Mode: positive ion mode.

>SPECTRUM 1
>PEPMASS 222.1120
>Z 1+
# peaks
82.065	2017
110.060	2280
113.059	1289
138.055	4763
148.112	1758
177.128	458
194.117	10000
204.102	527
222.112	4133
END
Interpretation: C12H16NO3+; most likely C12H15NO3 as [M+H]+. No structure assigned. RT 11.9 min.
Fragment ions: 222.112 = C12H16NO3+ precursor; 204.102 = C12H14NO2+; 194.117 = C11H16NO2+; 148.112 = C10H14N+; 138.055 = C7H8NO2+; 113.059 = C6H9O2+; 110.060 = C6H8NO+; 82.065 = C5H8N+
Ranked candidates for C12H15NO3 [M+H]+: CCC(C)C1C(=O)OCc2ccc(C=O)n21: 0.42; Cc1ccc(C=O)n1C1C(=O)OC(C)C1C (in silico): 0.03; none of these: 0.55

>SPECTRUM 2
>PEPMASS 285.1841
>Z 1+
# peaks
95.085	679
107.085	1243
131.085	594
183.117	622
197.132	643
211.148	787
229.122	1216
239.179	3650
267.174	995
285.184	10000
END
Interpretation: Composition C19H25O2+; not identified further. RT 11.9 min.
Fragment ions: 285.184 = C19H25O2+ precursor; 267.174 = C19H23O+; 239.179 = C18H23+; 229.122 = C15H17O2+; 211.148 = C16H19+; 197.132 = C15H17+; 183.117 = C14H15+; 131.085 = C10H11+; 107.085 = C8H11+; 95.085 = C7H11+

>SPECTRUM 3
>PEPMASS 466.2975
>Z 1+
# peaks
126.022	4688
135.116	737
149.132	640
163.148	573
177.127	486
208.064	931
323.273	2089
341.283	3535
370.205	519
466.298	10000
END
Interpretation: Level 2: Taurolithocholic acid | C26H45NO5S | [M+H-H2O]+ | CC(CCC(=O)NCCS(=O)(=O)O)C1CCC2C3CCC4CC(O)CCC4(C)C3CCC12C. RT 12.0 min.
Fragment ions: 466.298 = C26H44NO4S+ precursor; 370.205 = C19H32NO4S+; 341.283 = C24H37O+; 323.273 = C24H35+; 208.064 = C7H14NO4S+ (*C(C)CCC(=O)NCCS(=O)(=O)O); 177.127 = C12H17O+; 163.148 = C12H19+; 149.132 = C11H17+; 135.116 = C10H15+; 126.022 = C2H8NO3S+

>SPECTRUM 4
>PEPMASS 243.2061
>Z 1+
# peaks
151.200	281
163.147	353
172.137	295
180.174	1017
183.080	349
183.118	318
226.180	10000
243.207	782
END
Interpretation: C13H27N2O2+; most likely C13H26N2O2 as [M+H]+. No structure assigned. Class: Fatty Acyls. RT 11.8 min.
Fragment ions: 243.207 = C13H27N2O2+ precursor; 226.180 = C13H24NO2+; 180.174 = C12H22N+
Ranked candidates for C13H26N2O2 [M+H]+: tridecanediamide, NC(=O)CCCCCCCCCCCC(N)=O: 0.39; none of these: 0.61

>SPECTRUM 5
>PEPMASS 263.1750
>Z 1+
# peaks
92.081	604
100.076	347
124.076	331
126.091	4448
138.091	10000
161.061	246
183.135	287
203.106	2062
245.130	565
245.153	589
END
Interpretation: Composition C15H23N2O2+; not identified further. RT 12.0 min.
Fragment ions: 203.106 = C13H15O2+; 138.091 = C8H12NO+; 126.091 = C7H12NO+

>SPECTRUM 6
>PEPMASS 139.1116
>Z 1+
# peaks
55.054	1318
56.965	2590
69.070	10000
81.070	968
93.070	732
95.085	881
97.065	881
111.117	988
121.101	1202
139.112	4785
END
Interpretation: Composition C9H15O+; not identified further. RT 12.0 min.
Fragment ions: 139.112 = C9H15O+ precursor; 121.101 = C9H13+; 111.117 = C8H15+; 97.065 = C6H9O+; 95.085 = C7H11+; 93.070 = C7H9+; 81.070 = C6H9+; 69.070 = C5H9+; 55.054 = C4H7+
Ranked candidates: Trans,cis-2,6-Nonadienal, CCC=CCCC=CC=O as [M+H]+: 0.10; 4-Hydroxynonenal, CCCCCC(O)C=CC=O as [M+H-H2O]+: 0.05; 2-prop-2-enylcyclohexan-1-one, C=CCC1CCCCC1=O as [M+H]+: 0.03; none of these: 0.82

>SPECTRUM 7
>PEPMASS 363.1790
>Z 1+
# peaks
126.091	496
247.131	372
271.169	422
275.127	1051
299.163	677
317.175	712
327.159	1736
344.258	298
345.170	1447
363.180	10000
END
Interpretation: Composition C20H27O6+; not identified further. RT 11.8 min.
Fragment ions: 363.180 = C20H27O6+ precursor; 345.170 = C20H25O5+; 327.159 = C20H23O4+; 317.175 = C19H25O4+; 299.163 = C19H23O3+; 275.127 = C16H19O4+; 271.169 = C18H23O2+
Ranked candidates for C20H26O6 [M+H]+: Nodosin, C=C1C(=O)C23CC1CC(O)C2C12COC(O)C1C(C)(C)CCC2OC3=O: 0.30; none of these: 0.70

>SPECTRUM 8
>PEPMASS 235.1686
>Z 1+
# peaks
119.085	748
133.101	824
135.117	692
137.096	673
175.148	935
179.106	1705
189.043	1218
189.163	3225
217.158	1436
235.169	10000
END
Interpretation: Composition C15H23O2+; not identified further. Class: Prenol lipids. RT 12.0 min.
Fragment ions: 235.169 = C15H23O2+ precursor; 217.158 = C15H21O+; 189.163 = C14H21+; 179.106 = C11H15O2+; 175.148 = C13H19+; 137.096 = C9H13O+; 135.117 = C10H15+; 133.101 = C10H13+; 119.085 = C9H11+

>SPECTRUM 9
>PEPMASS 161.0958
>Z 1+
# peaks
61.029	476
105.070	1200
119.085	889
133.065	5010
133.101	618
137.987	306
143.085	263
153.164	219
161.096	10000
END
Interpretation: Composition C11H13O+; not identified further. RT 11.9 min.
Fragment ions: 161.096 = C11H13O+ precursor; 143.085 = C11H11+; 133.101 = C10H13+; 133.065 = C9H9O+; 119.085 = C9H11+; 105.070 = C8H9+

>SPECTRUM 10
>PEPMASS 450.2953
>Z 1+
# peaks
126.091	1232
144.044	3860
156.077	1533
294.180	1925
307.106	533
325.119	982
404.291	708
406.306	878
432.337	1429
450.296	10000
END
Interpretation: C24H40N3O5+; most likely C24H39N3O5 as [M+H]+. No structure assigned. RT 12.0 min.
Fragment ions: 450.296 = C24H40N3O5+ precursor; 406.306 = C23H40N3O3+; 404.291 = C23H38N3O3+; 294.180 = C15H24N3O3+; 156.077 = C6H10N3O2+; 144.044 = C9H6NO+; 126.091 = C7H12NO+

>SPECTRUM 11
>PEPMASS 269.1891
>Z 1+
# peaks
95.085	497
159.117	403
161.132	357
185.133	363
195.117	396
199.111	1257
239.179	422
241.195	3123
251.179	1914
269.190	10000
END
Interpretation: Composition C19H25O+; not identified further. RT 12.0 min.
Fragment ions: 269.190 = C19H25O+ precursor; 251.179 = C19H23+; 241.195 = C18H25+; 239.179 = C18H23+; 199.111 = C14H15O+; 195.117 = C15H15+; 185.133 = C14H17+; 161.132 = C12H17+; 159.117 = C12H15+; 95.085 = C7H11+

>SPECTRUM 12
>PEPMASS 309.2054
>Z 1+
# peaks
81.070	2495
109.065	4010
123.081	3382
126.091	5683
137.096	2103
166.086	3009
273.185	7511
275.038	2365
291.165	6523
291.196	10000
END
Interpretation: Composition C18H29O4+; not identified further. RT 11.9 min.
Fragment ions: 291.196 = C18H27O3+; 273.185 = C18H25O2+; 137.096 = C9H13O+; 123.081 = C8H11O+; 109.065 = C7H9O+; 81.070 = C6H9+

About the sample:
Species: Homo sapiens
Method: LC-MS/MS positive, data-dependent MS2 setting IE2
Material: stool
Extract: lyophilized
Treatment: vegan diet
Data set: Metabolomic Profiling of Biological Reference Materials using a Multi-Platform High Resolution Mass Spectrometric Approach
Keywords: Metabolomics, Biofluid
